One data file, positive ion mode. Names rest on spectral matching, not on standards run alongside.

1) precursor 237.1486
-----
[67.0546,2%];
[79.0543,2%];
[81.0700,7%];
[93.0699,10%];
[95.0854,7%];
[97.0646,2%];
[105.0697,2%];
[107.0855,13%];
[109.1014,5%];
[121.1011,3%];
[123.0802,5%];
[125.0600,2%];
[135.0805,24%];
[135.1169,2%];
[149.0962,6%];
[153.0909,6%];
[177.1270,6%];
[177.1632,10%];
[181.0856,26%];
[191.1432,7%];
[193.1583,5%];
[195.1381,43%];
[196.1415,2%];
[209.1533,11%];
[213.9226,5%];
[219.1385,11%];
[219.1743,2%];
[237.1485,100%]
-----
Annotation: Ion formula C14H21O3+; adduct and structure open. Retention time: 4.6 min.
Peaks:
- 67.0546 C5H7+ (C9H14O3 lost)
- 79.0543 C6H7+ (C8H14O3 lost)
- 81.0700 C6H9+ (C8H12O3 lost)
- 93.0699 C7H9+ (C7H12O3 lost)
- 95.0854 C7H11+ (C7H10O3 lost)
- 97.0646 C6H9O+ (C8H12O2 lost)
- 105.0697 C8H9+ (C6H12O3 lost)
- 107.0855 C8H11+ (C6H10O3 lost)
- 109.1014 C8H13+ (C6H8O3 lost)
- 121.1011 C9H13+ (C5H8O3 lost)
- 123.0802 C8H11O+ (C6H10O2 lost)
- 125.0600 C7H9O2+ (C7H12O lost)
- 135.0805 C9H11O+ (C5H10O2 lost)
- 135.1169 C10H15+ (C4H6O3 lost)
- 149.0962 C10H13O+ (C4H8O2 lost)
- 153.0909 C9H13O2+ (C5H8O lost)
- 177.1270 C12H17O+ (C2H4O2 lost)
- 181.0856 C10H13O3+ (C4H8 lost)
- 191.1432 C13H19O+ (CH2O2 lost)
- 193.1583 C13H21O+ (CO2 lost)
- 195.1381 C12H19O2+ (C2H2O lost)
- 209.1533 C13H21O2+ (CO lost)
- 219.1385 C14H19O2+ (H2O lost)
- 237.1485 C14H21O3+ (precursor)

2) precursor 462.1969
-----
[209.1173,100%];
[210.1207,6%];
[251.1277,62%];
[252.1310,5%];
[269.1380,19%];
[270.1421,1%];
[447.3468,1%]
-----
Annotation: Ion C20H32NO11+, likely [M+NH4]+ of C20H28O11; structure open. Retention time: 4.5 min.
Peaks:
- 209.1173 C12H17O3+
- 251.1277 C14H19O4+
- 269.1380 C14H21O5+ (C6H11NO6 lost)

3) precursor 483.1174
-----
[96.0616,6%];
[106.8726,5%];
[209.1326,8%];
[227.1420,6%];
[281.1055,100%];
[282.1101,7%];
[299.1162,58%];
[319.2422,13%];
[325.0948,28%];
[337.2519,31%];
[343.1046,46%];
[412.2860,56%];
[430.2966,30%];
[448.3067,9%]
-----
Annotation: Unassigned. Retention time: 4.5 min.

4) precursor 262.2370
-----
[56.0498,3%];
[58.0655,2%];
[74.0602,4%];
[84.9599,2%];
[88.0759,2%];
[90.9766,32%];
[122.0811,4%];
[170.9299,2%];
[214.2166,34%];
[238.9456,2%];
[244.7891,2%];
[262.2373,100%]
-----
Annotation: Ion formula C14H32NO3+; adduct and structure open. Class: Organonitrogen compounds. Retention time: 4.4 min.
Chance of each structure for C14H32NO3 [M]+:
- CCCCCCCCCC[N+](O)(CCO)CCO (in silico) 15%
- other 85%
Peaks:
- 56.0498 C3H6N+
- 58.0655 C3H8N+
- 74.0602 C3H8NO+ (C11H24O2 lost)
- 88.0759 C4H10NO+ (C10H22O2 lost)
- 122.0811 C4H12NO3+ (C10H20 lost)
- 214.2166 C13H28NO+ (CH4O2 lost)
- 262.2373 C14H32NO3+ (precursor)

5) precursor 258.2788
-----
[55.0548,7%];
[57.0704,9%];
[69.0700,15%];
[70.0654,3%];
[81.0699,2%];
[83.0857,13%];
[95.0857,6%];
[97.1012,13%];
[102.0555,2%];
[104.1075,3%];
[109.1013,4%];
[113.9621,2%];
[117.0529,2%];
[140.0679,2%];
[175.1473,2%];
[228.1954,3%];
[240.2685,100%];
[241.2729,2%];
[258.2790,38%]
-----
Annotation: Ion C16H36NO+, likely [M+H]+ of C16H35NO; structure open. Retention time: 4.7 min.
Chance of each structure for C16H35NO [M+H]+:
- 1-aminohexadecan-2-ol, CCCCCCCCCCCCCCC(O)CN 22%
- CCCCCCCCCCCCC(O)CCCN (in silico) 3%
- other 75%
Peaks:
- 55.0548 C4H7+
- 57.0704 C4H9+
- 69.0700 C5H9+ (C11H27NO lost)
- 83.0857 C6H11+ (C10H25NO lost)
- 95.0857 C7H11+ (C9H25NO lost)
- 97.1012 C7H13+ (C9H23NO lost)
- 240.2685 C16H34N+ (H2O lost)
- 258.2790 C16H36NO+ (precursor)

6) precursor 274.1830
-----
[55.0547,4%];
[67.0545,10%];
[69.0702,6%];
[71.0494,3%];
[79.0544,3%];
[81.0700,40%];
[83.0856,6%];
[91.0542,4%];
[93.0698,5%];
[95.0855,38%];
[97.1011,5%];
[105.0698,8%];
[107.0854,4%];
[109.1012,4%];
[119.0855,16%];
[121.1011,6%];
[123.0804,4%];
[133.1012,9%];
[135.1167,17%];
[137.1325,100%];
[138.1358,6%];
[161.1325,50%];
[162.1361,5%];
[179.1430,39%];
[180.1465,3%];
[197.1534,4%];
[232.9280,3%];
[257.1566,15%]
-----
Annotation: Ion formula C14H28NO2S+; adduct and structure open. Retention time: 4.5 min.
Peaks:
- 55.0547 C4H7+
- 67.0545 C5H7+
- 69.0702 C5H9+
- 81.0700 C6H9+ (C8H19NO2S lost)
- 83.0856 C6H11+ (C8H17NO2S lost)
- 91.0542 C7H7+ (C7H21NO2S lost)
- 93.0698 C7H9+ (C7H19NO2S lost)
- 95.0855 C7H11+ (C7H17NO2S lost)
- 97.1011 C7H13+ (C7H15NO2S lost)
- 105.0698 C8H9+ (C6H19NO2S lost)
- 119.0855 C9H11+ (C5H17NO2S lost)
- 121.1011 C9H13+ (C5H15NO2S lost)
- 133.1012 C10H13+ (C4H15NO2S lost)
- 135.1167 C10H15+ (C4H13NO2S lost)
- 137.1325 C10H17+ (C4H11NO2S lost)
- 161.1325 C12H17+ (C2H11NO2S lost)
- 179.1430 C12H19O+ (C2H9NOS lost)
- 257.1566 C14H25O2S+ (NH3 lost)

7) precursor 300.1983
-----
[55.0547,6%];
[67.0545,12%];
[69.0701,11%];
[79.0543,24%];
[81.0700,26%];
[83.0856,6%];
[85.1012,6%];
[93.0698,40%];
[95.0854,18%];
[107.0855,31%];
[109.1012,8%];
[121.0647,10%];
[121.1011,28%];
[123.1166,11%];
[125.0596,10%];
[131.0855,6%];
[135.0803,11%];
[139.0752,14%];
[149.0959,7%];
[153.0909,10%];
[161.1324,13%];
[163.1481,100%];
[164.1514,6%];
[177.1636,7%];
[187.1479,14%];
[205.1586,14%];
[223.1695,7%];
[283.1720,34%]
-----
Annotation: Ion formula C16H30NO2S+; adduct and structure open. Retention time: 4.9 min.
Peaks:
- 55.0547 C4H7+
- 67.0545 C5H7+
- 69.0701 C5H9+
- 79.0543 C6H7+
- 81.0700 C6H9+
- 83.0856 C6H11+
- 85.1012 C6H13+
- 93.0698 C7H9+
- 95.0854 C7H11+
- 107.0855 C8H11+ (C8H19NO2S lost)
- 109.1012 C8H13+ (C8H17NO2S lost)
- 121.0647 C8H9O+ (C8H21NOS lost)
- 121.1011 C9H13+ (C7H17NO2S lost)
- 123.1166 C9H15+ (C7H15NO2S lost)
- 125.0596 C7H9O2+ (C9H21NS lost)
- 131.0855 C10H11+ (C6H19NO2S lost)
- 135.0803 C9H11O+ (C7H19NOS lost)
- 139.0752 C8H11O2+ (C8H19NS lost)
- 149.0959 C10H13O+ (C6H17NOS lost)
- 153.0909 C9H13O2+ (C7H17NS lost)
- 161.1324 C12H17+ (C4H13NO2S lost)
- 163.1481 C12H19+ (C4H11NO2S lost)
- 177.1636 C13H21+ (C3H9NO2S lost)
- 187.1479 C14H19+ (C2H11NO2S lost)
- 205.1586 C14H21O+ (C2H9NOS lost)
- 223.1695 C14H23O2+ (C2H7NS lost)
- 283.1720 C16H27O2S+ (NH3 lost)

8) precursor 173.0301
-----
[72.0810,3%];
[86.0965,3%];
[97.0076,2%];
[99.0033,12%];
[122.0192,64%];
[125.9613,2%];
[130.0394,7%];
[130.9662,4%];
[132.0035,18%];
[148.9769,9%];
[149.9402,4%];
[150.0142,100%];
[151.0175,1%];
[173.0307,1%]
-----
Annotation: Unassigned. Retention time: 4.5 min.

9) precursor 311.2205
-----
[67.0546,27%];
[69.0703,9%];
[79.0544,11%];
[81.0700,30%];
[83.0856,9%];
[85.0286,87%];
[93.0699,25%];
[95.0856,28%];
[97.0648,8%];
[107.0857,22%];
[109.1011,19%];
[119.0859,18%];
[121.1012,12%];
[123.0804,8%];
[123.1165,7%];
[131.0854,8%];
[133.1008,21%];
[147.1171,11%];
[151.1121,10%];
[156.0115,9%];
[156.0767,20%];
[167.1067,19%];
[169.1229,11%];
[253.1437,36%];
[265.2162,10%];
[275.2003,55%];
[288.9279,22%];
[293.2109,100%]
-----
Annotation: Ion formula C18H31O4+; adduct and structure open. Retention time: 4.3 min.
Peaks:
- 67.0546 C5H7+
- 69.0703 C5H9+
- 79.0544 C6H7+
- 81.0700 C6H9+
- 83.0856 C6H11+
- 85.0286 C4H5O2+
- 93.0699 C7H9+
- 95.0856 C7H11+
- 97.0648 C6H9O+
- 107.0857 C8H11+
- 109.1011 C8H13+
- 119.0859 C9H11+ (C9H20O4 lost)
- 121.1012 C9H13+ (C9H18O4 lost)
- 123.0804 C8H11O+ (C10H20O3 lost)
- 123.1165 C9H15+ (C9H16O4 lost)
- 131.0854 C10H11+ (C8H20O4 lost)
- 133.1008 C10H13+ (C8H18O4 lost)
- 147.1171 C11H15+ (C7H16O4 lost)
- 151.1121 C10H15O+ (C8H16O3 lost)
- 167.1067 C10H15O2+ (C8H16O2 lost)
- 169.1229 C10H17O2+ (C8H14O2 lost)
- 253.1437 C14H21O4+ (C4H10 lost)
- 265.2162 C17H29O2+ (CH2O2 lost)
- 275.2003 C18H27O2+ (2 H2O lost)
- 293.2109 C18H29O3+ (H2O lost)

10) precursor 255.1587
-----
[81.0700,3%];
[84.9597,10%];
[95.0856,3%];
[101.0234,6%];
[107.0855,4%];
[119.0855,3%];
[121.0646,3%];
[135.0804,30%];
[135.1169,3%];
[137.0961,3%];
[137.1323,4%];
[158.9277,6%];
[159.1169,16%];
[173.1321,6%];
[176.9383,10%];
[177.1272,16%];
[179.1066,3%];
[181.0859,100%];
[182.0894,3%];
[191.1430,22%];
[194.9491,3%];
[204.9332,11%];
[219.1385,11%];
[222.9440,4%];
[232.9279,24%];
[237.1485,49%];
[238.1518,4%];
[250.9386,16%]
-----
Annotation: Ion C14H23O4+, likely [M+H]+ of C14H22O4; structure open. Retention time: 4.4 min.
Peaks:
- 101.0234 C4H5O3+ (C10H18O lost)
- 107.0855 C8H11+ (C6H12O4 lost)
- 135.0804 C9H11O+ (C5H12O3 lost)
- 159.1169 C12H15+ (C2H8O4 lost)
- 173.1321 C13H17+ (CH6O4 lost)
- 177.1272 C12H17O+ (C2H6O3 lost)
- 181.0859 C10H13O3+ (C4H10O lost)
- 191.1430 C13H19O+ (CH2O2 + H2O lost)
- 219.1385 C14H19O2+ (2 H2O lost)
- 237.1485 C14H21O3+ (H2O lost)

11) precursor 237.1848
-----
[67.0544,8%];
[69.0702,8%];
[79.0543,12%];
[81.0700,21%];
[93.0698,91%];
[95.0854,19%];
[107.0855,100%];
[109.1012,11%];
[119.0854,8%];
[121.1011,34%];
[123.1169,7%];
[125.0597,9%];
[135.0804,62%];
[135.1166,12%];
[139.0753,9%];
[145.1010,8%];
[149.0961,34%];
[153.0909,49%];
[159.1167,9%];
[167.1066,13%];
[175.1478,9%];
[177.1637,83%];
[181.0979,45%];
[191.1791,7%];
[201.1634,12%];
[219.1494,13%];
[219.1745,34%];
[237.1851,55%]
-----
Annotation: Ion formula C15H25O2+; adduct and structure open. Retention time: 4.4 min.
Peaks:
- 67.0544 C5H7+ (C10H18O2 lost)
- 69.0702 C5H9+ (C10H16O2 lost)
- 79.0543 C6H7+ (C9H18O2 lost)
- 81.0700 C6H9+ (C9H16O2 lost)
- 93.0698 C7H9+ (C8H16O2 lost)
- 95.0854 C7H11+ (C8H14O2 lost)
- 107.0855 C8H11+ (C7H14O2 lost)
- 109.1012 C8H13+ (C7H12O2 lost)
- 119.0854 C9H11+ (C6H14O2 lost)
- 121.1011 C9H13+ (C6H12O2 lost)
- 123.1169 C9H15+ (C6H10O2 lost)
- 125.0597 C7H9O2+ (C8H16 lost)
- 135.0804 C9H11O+ (C6H14O lost)
- 135.1166 C10H15+ (C5H10O2 lost)
- 139.0753 C8H11O2+ (C7H14 lost)
- 149.0961 C10H13O+ (C5H12O lost)
- 153.0909 C9H13O2+ (C6H12 lost)
- 159.1167 C12H15+ (C3H10O2 lost)
- 167.1066 C10H15O2+ (C5H10 lost)
- 175.1478 C13H19+ (C2H6O2 lost)
- 177.1637 C13H21+ (C2H4O2 lost)
- 191.1791 C14H23+ (CH2O2 lost)
- 201.1634 C15H21+ (2 H2O lost)
- 219.1745 C15H23O+ (H2O lost)
- 237.1851 C15H25O2+ (precursor)

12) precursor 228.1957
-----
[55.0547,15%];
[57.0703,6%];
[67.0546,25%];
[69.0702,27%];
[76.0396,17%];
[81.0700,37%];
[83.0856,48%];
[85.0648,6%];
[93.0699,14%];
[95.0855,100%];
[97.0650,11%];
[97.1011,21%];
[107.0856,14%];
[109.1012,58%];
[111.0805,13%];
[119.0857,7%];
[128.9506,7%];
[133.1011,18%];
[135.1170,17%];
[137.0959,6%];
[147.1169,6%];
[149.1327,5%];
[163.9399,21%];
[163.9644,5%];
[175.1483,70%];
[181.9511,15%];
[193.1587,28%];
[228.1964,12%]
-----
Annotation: Ion formula C13H26NO2+; adduct and structure open. Retention time: 4.6 min.
Peaks:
- 55.0547 C4H7+ (C9H19NO2 lost)
- 57.0703 C4H9+ (C9H17NO2 lost)
- 67.0546 C5H7+ (C8H19NO2 lost)
- 69.0702 C5H9+ (C8H17NO2 lost)
- 76.0396 C2H6NO2+ (C11H20 lost)
- 81.0700 C6H9+ (C7H17NO2 lost)
- 83.0856 C6H11+ (C7H15NO2 lost)
- 85.0648 C5H9O+ (C8H17NO lost)
- 93.0699 C7H9+ (C6H17NO2 lost)
- 95.0855 C7H11+ (C6H15NO2 lost)
- 97.0650 C6H9O+ (C7H17NO lost)
- 97.1011 C7H13+ (C6H13NO2 lost)
- 107.0856 C8H11+ (C5H15NO2 lost)
- 109.1012 C8H13+ (C5H13NO2 lost)
- 111.0805 C7H11O+ (C6H15NO lost)
- 119.0857 C9H11+ (C4H15NO2 lost)
- 133.1011 C10H13+ (C3H13NO2 lost)
- 135.1170 C10H15+ (C3H11NO2 lost)
- 147.1169 C11H15+ (C2H11NO2 lost)
- 149.1327 C11H17+ (C2H9NO2 lost)
- 175.1483 C13H19+ (2 H2O + NH3 lost)
- 193.1587 C13H21O+ (H2O + NH3 lost)
- 228.1964 C13H26NO2+ (precursor)

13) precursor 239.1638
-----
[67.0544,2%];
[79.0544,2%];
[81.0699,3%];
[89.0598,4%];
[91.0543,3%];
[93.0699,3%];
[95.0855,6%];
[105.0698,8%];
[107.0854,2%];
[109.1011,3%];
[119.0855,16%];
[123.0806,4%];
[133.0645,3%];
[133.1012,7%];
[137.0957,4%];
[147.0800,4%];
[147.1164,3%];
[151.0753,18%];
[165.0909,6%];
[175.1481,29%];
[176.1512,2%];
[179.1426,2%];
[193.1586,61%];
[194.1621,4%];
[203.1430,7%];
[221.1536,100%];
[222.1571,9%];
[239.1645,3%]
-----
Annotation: 3,4-Dimethyl-5-pentyl-2-furanpropanoic acid, C14H22O3, [M+H]+, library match (level 2). SMILES C(CCCC)c1oc(CCC(=O)O)c(C)c1C. Compound class: Lipids and lipid-like molecules > Fatty Acyls. Retention time: 4.8 min.
Peaks:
- 67.0544 C5H7+ (C9H16O3 lost)
- 79.0544 C6H7+ (C8H16O3 lost)
- 81.0699 C6H9+ (C8H14O3 lost)
- 91.0543 C7H7+ (C7H16O3 lost)
- 93.0699 C7H9+ (C7H14O3 lost)
- 95.0855 C7H11+ (C7H12O3 lost)
- 105.0698 C8H9+ (C6H14O3 lost)
- 107.0854 C8H11+ (C6H12O3 lost)
- 109.1011 C8H13+ (C6H10O3 lost)
- 119.0855 C9H11+ (C5H12O3 lost)
- 123.0806 C8H11O+ (C6H12O2 lost)
- 133.1012 C10H13+ (C4H10O3 lost)
- 137.0957 C9H13O+ (C5H10O2 lost)
- 147.1164 C11H15+ (C3H8O3 lost)
- 151.0753 C9H11O2+ (C5H12O lost)
- 165.0909 C10H13O2+ (C4H10O lost)
- 175.1481 C13H19+ (CH2O2 + H2O lost)
- 193.1586 C13H21O+ (CH2O2 lost)
- 203.1430 C14H19O+ (2 H2O lost)
- 221.1536 C14H21O2+ (H2O lost)
- 239.1645 C14H23O3+ (precursor)

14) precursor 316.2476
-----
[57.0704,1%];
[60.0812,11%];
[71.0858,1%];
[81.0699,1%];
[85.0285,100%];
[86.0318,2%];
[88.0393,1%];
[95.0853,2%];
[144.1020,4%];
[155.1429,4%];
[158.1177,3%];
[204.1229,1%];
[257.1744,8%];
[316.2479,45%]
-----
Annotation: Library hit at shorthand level: CAR 10:0 | C17H33NO4 | [M+H]+. The spectrum gives chain length, not branching or attachment site. Belongs to acylcarnitine. Retention time: 4.7 min.
Peaks:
- 57.0704 C4H9+
- 60.0812 C3H10N+
- 71.0858 C5H11+
- 81.0699 C6H9+
- 85.0285 C4H5O2+
- 95.0853 C7H11+
- 144.1020 C7H14NO2+ (C10H20O2 lost)
- 155.1429 C10H19O+ (C7H15NO3 lost)
- 257.1744 C14H25O4+ (C3H9N lost)
- 316.2479 C17H34NO4+ (precursor)

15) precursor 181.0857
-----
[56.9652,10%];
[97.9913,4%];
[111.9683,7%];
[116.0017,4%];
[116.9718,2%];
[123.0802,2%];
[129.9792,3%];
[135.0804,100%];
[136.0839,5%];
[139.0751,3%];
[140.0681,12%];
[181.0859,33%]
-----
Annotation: Ion C10H13O3+, likely [M+H]+ of C10H12O3; structure open. Retention time: 4.7 min.
Peaks:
- 135.0804 C9H11O+ (CH2O2 lost)
- 181.0859 C10H13O3+ (precursor)

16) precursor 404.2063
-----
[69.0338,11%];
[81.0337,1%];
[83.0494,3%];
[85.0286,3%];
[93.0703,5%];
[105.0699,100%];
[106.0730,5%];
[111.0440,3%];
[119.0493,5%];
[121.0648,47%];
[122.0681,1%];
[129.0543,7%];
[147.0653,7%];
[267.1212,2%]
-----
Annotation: Ion C22H30NO6+, likely [M+NH4]+ of C22H26O6; structure open. Retention time: 4.9 min.
Chance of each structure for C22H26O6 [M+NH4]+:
- Cc1ccc(C2OC3COC(c4ccc(C)cc4)OC3C(C(O)CO)O2)cc1 47%
- Cc1ccc(C2OCC(C(O)C(O)C3COC(c4ccc(C)cc4)O3)O2)cc1 9%
- Cc1ccccc1C1OC2COC(c3ccccc3C)OC2C(C(O)CO)O1 4%
- Cc1ccc(C2OCC(C3OC(c4ccc(C)cc4)OC3C(O)CO)O2)cc1 3%
- other 37%
Peaks:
- 69.0338 C4H5O+
- 93.0703 C7H9+
- 105.0699 C8H9+
- 119.0493 C8H7O+
- 121.0648 C8H9O+
- 129.0543 C6H9O3+
- 147.0653 C6H11O4+

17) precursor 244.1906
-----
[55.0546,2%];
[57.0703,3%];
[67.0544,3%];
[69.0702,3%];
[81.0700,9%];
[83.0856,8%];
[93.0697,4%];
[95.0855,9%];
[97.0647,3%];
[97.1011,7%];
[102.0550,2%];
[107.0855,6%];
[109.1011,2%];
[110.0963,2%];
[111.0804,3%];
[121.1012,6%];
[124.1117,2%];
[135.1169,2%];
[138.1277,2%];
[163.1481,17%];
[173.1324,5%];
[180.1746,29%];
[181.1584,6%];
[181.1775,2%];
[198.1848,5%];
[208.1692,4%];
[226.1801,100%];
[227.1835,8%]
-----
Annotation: Ion C13H26NO3+, likely [M+H]+ of C13H25NO3; structure open. Class: Fatty Acyls. Retention time: 4.3 min.
Chance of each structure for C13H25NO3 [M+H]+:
- 13-amino-13-oxotridecanoic acid, NC(=O)CCCCCCCCCCCC(=O)O (in silico) 21%
- other 79%
Peaks:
- 81.0700 C6H9+ (C7H17NO3 lost)
- 83.0856 C6H11+ (C7H15NO3 lost)
- 95.0855 C7H11+ (C6H15NO3 lost)
- 97.1011 C7H13+ (C6H13NO3 lost)
- 107.0855 C8H11+ (C5H15NO3 lost)
- 121.1012 C9H13+ (C4H13NO3 lost)
- 163.1481 C12H19+ (CH7NO3 lost)
- 173.1324 C13H17+ (H9NO3 lost)
- 180.1746 C12H22N+ (CH2O2 + H2O lost)
- 181.1584 C12H21O+ (CH5NO2 lost)
- 198.1848 C12H24NO+ (CH2O2 lost)
- 208.1692 C13H22NO+ (2 H2O lost)
- 226.1801 C13H24NO2+ (H2O lost)

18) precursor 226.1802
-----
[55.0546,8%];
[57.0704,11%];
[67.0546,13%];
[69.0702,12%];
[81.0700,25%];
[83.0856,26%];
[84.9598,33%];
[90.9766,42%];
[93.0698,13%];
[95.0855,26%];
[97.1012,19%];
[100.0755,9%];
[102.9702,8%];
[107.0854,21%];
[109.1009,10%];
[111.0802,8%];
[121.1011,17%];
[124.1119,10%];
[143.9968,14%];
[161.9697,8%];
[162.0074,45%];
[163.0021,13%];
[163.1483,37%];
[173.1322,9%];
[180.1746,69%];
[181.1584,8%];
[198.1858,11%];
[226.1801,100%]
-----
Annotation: Ion formula C13H24NO2+; adduct and structure open. Retention time: 4.3 min.
Peaks:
- 55.0546 C4H7+ (C9H17NO2 lost)
- 57.0704 C4H9+ (C9H15NO2 lost)
- 67.0546 C5H7+ (C8H17NO2 lost)
- 69.0702 C5H9+ (C8H15NO2 lost)
- 81.0700 C6H9+ (C7H15NO2 lost)
- 83.0856 C6H11+ (C7H13NO2 lost)
- 93.0698 C7H9+ (C6H15NO2 lost)
- 95.0855 C7H11+ (C6H13NO2 lost)
- 97.1012 C7H13+ (C6H11NO2 lost)
- 100.0755 C5H10NO+ (C8H14O lost)
- 107.0854 C8H11+ (C5H13NO2 lost)
- 109.1009 C8H13+ (C5H11NO2 lost)
- 111.0802 C7H11O+ (C6H13NO lost)
- 121.1011 C9H13+ (C4H11NO2 lost)
- 124.1119 C8H14N+ (C5H10O2 lost)
- 163.1483 C12H19+ (CH5NO2 lost)
- 173.1322 C13H17+ (2 H2O + NH3 lost)
- 180.1746 C12H22N+ (CH2O2 lost)
- 181.1584 C12H21O+ (CH3NO lost)
- 198.1858 C12H24NO+ (CO lost)
- 226.1801 C13H24NO2+ (precursor)

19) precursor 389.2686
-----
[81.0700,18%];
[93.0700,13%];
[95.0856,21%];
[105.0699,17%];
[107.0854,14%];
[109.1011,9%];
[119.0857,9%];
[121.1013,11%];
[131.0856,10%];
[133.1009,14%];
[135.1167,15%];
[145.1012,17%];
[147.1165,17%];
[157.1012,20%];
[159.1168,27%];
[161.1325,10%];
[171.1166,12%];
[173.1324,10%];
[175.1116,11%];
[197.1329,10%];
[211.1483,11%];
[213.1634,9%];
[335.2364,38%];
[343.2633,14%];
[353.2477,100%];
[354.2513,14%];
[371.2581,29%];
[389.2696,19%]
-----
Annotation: Ion formula C24H37O4+; adduct and structure open. Class: Steroids and steroid derivatives. Retention time: 4.9 min.
Peaks:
- 81.0700 C6H9+
- 93.0700 C7H9+
- 95.0856 C7H11+
- 105.0699 C8H9+
- 107.0854 C8H11+
- 109.1011 C8H13+
- 119.0857 C9H11+
- 121.1013 C9H13+
- 131.0856 C10H11+
- 133.1009 C10H13+
- 135.1167 C10H15+
- 145.1012 C11H13+
- 147.1165 C11H15+
- 157.1012 C12H13+
- 159.1168 C12H15+
- 161.1325 C12H17+
- 171.1166 C13H15+
- 173.1324 C13H17+
- 175.1116 C12H15O+
- 197.1329 C15H17+ (C9H20O4 lost)
- 211.1483 C16H19+ (C8H18O4 lost)
- 213.1634 C16H21+ (C8H16O4 lost)
- 335.2364 C24H31O+ (3 H2O lost)
- 343.2633 C23H35O2+ (CH2O2 lost)
- 353.2477 C24H33O2+ (2 H2O lost)
- 371.2581 C24H35O3+ (H2O lost)
- 389.2696 C24H37O4+ (precursor)

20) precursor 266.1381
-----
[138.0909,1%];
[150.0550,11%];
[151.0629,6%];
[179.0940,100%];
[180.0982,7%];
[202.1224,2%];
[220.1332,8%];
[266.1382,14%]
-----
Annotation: Ion formula C14H20NO4+; adduct and structure open. Retention time: 4.5 min.
Peaks:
- 150.0550 C8H8NO2+ (C6H12O2 lost)
- 179.0940 C10H13NO2+•
- 220.1332 C13H18NO2+ (CH2O2 lost)
- 266.1382 C14H20NO4+ (precursor)

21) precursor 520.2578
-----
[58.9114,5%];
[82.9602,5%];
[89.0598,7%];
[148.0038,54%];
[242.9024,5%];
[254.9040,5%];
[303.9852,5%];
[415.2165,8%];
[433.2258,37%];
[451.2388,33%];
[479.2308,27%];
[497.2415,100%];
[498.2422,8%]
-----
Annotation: Unassigned. Retention time: 4.3 min.

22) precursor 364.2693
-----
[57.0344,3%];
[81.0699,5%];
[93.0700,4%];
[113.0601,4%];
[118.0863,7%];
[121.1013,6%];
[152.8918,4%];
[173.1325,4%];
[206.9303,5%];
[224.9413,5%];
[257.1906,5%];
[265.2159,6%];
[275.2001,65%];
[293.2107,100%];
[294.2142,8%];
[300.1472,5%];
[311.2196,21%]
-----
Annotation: Ion C18H38NO6+, likely [M+NH4]+ of C18H34O6; structure open. Class: Fatty Acyls. Retention time: 4.3 min.
Chance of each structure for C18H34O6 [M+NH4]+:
- Phloionic acid, O=C(O)CCCCCCCC(O)C(O)CCCCCCCC(=O)O 24%
- CCCCCC(O)C(O)C1OC1C(O)CCCCCCCC(=O)O 5%
- other 71%
Peaks:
- 81.0699 C6H9+
- 121.1013 C9H13+
- 265.2159 C17H29O2+ (CH9NO4 lost)
- 275.2001 C18H27O2+ (H11NO4 lost)
- 293.2107 C18H29O3+ (H9NO3 lost)
